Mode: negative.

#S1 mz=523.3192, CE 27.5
59.0137 (85, C2H3O2-), 61.9884 (201), 469.3337 (111, C30H45O4- (H3ClO lost)), 470.3398 (39), 487.3430 (999, C30H47O5- (HCl lost)), 488.3483 (212)
Best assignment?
The ion is C30H48ClO5-. (p = 0.99).
